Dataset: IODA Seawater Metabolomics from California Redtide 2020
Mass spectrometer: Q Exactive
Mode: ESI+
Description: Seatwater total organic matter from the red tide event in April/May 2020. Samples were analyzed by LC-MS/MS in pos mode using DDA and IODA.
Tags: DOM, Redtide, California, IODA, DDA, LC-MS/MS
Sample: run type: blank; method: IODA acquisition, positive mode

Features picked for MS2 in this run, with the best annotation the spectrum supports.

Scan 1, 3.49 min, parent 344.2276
89.060: 100 "C4H9O2+ (*CCOCCO)", 133.086: 77 "C6H13O3+ (*CCOCCOCCO)", 327.201: 41 "C14H31O8+ loss of NH3", 177.112: 18 "C8H17O4+ (*CCOCCOCCOCCO)", 239.150: 5 "C10H23O6+ (*OCCOCCOCCOCCOCCO)", 87.045: 5 "C4H7O2+", 283.174: 4 "C12H27O7+ (*OCCOCCOCCOCCOCCOCCO)"
Annotation: Best structure, with high confidence: heptaethylene glycol, OCCOCCOCCOCCOCCOCCOCCO (C14H30O8, [M+NH4]+). Likely class: Organooxygen compounds.
Chance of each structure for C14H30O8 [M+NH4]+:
heptaethylene glycol, OCCOCCOCCOCCOCCOCCOCCO: 0.96
none of these: 0.04

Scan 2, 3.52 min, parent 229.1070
193.086: 100 "C11H13O3+ loss of 2 H2O", 151.075: 93 "C9H11O2+ loss of C2H6O3", 123.081: 87, 115.076: 64 "C6H11O2+", 165.091: 49 "C10H13O2+ loss of CH2O2 + H2O", 109.065: 45 "C7H9O+", 97.065: 41 "C6H9O+", 107.086: 40 "C8H11+"
95.086: 38 "C7H11+", 211.097: 35 "C11H15O4+ loss of H2O"
Annotation: Composition C11H17O5+; not identified further.

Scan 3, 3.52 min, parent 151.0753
123.081: 100, 151.075: 88 "C9H11O2+ precursor", 109.065: 62 "C7H9O+ loss of C2H2O", 128.019: 50, 109.101: 46, 93.070: 30 "C7H9+ loss of C2H2O2", 105.070: 27 "C8H9+ loss of CH2O2", 81.071: 24 "C6H9+ loss of C3H2O2"
107.086: 23 "C8H11+ loss of CO2", 95.086: 23 "C7H11+ loss of C2O2"
Annotation: Composition C9H11O2+; not identified further.

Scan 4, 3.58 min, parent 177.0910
149.096: 100 "C10H13O+ loss of CO", 177.091: 91 "C11H13O2+ precursor", 149.012: 35, 131.086: 29 "C10H11+ loss of CH2O2", 121.102: 25, 101.060: 23 "C5H9O2+ loss of C6H4", 135.081: 22 "C9H11O+ loss of C2H2O", 107.086: 20 "C8H11+ loss of C3H2O2"
128.951: 18, 159.117: 16
Annotation: Composition C11H13O2+; not identified further.

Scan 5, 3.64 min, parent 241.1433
123.081: 100, 121.101: 70, 165.091: 56 "C10H13O2+ loss of C3H8O2", 139.112: 48 "C9H15O+", 139.076: 25 "C8H11O2+", 143.032: 15, 183.102: 14 "C10H15O3+ loss of C3H6O", 125.060: 13 "C7H9O2+"
241.142: 11 "C13H21O4+ precursor", 163.075: 11 "C10H11O2+ loss of C3H10O2"
Annotation: Composition C13H21O4+; not identified further.

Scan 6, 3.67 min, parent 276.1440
139.075: 100 "C8H11O2+", 115.076: 76 "C6H11O2+", 155.107: 48 "C9H15O2+", 97.065: 38 "C6H9O+", 241.107: 37 "C12H17O5+ loss of H2O + NH3", 183.102: 34 "C10H15O3+ loss of C2H7NO3", 123.081: 20, 201.076: 18 "C9H13O5+ loss of C3H9NO"
101.060: 17 "C5H9O2+", 155.070: 15 "C8H11O3+"
Annotation: Composition C12H22NO6+; not identified further.

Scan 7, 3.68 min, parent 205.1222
205.122: 100 "C13H17O2+ precursor", 163.112: 29 "C11H15O+ loss of C2H2O", 147.080: 16 "C10H11O+ loss of C3H6O", 162.104: 14 "C11H14O+•", 83.050: 7 "C5H7O+", 170.089: 7, 109.065: 7 "C7H9O+ loss of C6H8O", 161.096: 6 "C11H13O+ loss of C2H4O"
159.117: 6 "C12H15+ loss of CH2O2", 123.081: 5
Annotation: Composition C13H17O2+; not identified further.

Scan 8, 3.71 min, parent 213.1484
109.065: 100 "C7H9O+", 107.086: 48 "C8H11+", 153.091: 31 "C9H13O2+ loss of C3H8O", 177.091: 23, 93.070: 18 "C7H9+", 135.080: 17 "C9H11O+ loss of C3H10O2", 149.096: 16 "C10H13O+ loss of C2H8O2", 137.060: 9
195.102: 8, 115.076: 8 "C6H11O2+ loss of C6H10O"
Annotation: C12H21O3+; most likely C12H20O3 as [M+H]+. No structure assigned.
